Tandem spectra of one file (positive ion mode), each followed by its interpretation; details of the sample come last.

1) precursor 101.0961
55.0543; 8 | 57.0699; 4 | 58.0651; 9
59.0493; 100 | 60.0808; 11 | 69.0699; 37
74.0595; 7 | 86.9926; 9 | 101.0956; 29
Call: Composition C6H13O+; not identified further. Likely class: Organooxygen compounds. RT = 15.8 min.
Assigned peaks: 101.0956: C6H13O+ (precursor); 69.0699: C5H9+ loss of CH4O; 59.0493: C3H7O+ loss of C3H6; 55.0543: C4H7+ loss of C2H6O

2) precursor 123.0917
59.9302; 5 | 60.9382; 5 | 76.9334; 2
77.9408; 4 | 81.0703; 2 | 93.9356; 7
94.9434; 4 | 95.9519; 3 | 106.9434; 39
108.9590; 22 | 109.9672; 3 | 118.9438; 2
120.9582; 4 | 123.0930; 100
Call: Unknown. RT = 15.6 min

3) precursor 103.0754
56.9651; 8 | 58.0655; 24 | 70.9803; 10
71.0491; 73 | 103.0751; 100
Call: C5H11O2+; most likely C5H10O2 as [M+H]+. No structure assigned. RT = 15.7 min.
Assigned peaks: 103.0751: C5H11O2+ (precursor); 71.0491: C4H7O+ loss of CH4O
Ranked candidates for C5H10O2 [M+H]+: Methyl isobutyrate, COC(=O)C(C)C 0.45; Methyl butyrate, CCCC(=O)OC 0.10; other 0.45

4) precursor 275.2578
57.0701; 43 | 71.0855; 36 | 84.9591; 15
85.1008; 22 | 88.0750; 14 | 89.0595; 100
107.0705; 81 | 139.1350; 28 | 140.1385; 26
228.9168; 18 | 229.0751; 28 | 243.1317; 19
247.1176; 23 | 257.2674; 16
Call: C16H35O3+; most likely C16H34O3 as [M+H]+. No structure assigned. RT = 15.7 min.
Assigned peaks: 107.0705: C4H11O3+; 85.1008: C6H13+; 71.0855: C5H11+; 57.0701: C4H9+
Ranked candidates for C16H34O3 [M+H]+: 2-(2-dodecoxyethoxy)ethanol, CCCCCCCCCCCCOCCOCCO 0.44; 2-[2-(9-methylundecoxy)ethoxy]ethanol, CCC(C)CCCCCCCCOCCOCCO 0.03; 2-(2-dodecan-2-yloxyethoxy)ethanol, CCCCCCCCCCC(C)OCCOCCO 0.03; other 0.50

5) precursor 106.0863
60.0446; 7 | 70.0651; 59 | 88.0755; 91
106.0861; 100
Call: C4H11NO2, seen as [M+H]+; assigned to Diethanolamine, OCCNCCO. RT = 15.9 min.
Assigned peaks: 106.0861: C4H12NO2+ (precursor); 88.0755: C4H10NO+ loss of H2O; 70.0651: C4H8N+ loss of 2 H2O; 60.0446: C2H6NO+ loss of C2H6O
Ranked candidates for C4H11NO2 [M+H]+: Diethanolamine, OCCNCCO 0.92; other 0.08

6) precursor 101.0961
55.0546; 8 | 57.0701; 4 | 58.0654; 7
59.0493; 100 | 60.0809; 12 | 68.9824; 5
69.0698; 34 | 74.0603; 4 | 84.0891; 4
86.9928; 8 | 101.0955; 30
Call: Composition C6H13O+; not identified further. Likely class: Organooxygen compounds. RT = 15.9 min.
Assigned peaks: 101.0955: C6H13O+ (precursor); 69.0698: C5H9+ loss of CH4O; 59.0493: C3H7O+ loss of C3H6; 55.0546: C4H7+ loss of C2H6O

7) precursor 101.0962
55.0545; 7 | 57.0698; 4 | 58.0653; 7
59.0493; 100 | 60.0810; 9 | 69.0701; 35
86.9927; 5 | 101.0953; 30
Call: Composition C6H13O+; not identified further. Likely class: Organooxygen compounds. RT = 15.9 min.
Assigned peaks: 101.0953: C6H13O+ (precursor); 69.0701: C5H9+ loss of CH4O; 59.0493: C3H7O+ loss of C3H6; 55.0545: C4H7+ loss of C2H6O

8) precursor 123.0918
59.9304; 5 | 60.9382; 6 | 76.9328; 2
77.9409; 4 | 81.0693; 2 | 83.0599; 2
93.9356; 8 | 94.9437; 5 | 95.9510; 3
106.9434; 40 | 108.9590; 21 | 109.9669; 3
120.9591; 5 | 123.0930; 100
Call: Unassigned. RT = 15.9 min

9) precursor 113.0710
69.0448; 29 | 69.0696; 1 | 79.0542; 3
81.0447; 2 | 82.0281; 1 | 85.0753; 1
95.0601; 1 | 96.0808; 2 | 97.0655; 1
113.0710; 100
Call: Composition C5H9N2O+; not identified further. May be an in-source fragment. RT = 16.0 min.
Assigned peaks: 113.0710: C5H9N2O+ (precursor); 95.0601: C5H7N2+ loss of H2O; 81.0447: C4H5N2+ loss of CH4O; 69.0448: C3H5N2+ loss of C2H4O

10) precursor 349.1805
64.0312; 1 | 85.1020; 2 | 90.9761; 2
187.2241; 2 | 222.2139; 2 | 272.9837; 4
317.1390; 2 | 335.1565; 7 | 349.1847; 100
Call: No confident match or formula. RT = 15.7 min

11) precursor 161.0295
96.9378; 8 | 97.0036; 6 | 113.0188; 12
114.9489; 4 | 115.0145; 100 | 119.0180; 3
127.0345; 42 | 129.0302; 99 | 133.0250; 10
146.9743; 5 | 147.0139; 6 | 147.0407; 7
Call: Not annotated. RT = 15.8 min

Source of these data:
Organism or sample type: Mus musculus
Acquired on: Q Exactive HF
Study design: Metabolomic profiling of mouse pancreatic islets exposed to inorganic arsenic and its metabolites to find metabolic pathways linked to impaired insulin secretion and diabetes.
Material: pancreatic islets
Dataset: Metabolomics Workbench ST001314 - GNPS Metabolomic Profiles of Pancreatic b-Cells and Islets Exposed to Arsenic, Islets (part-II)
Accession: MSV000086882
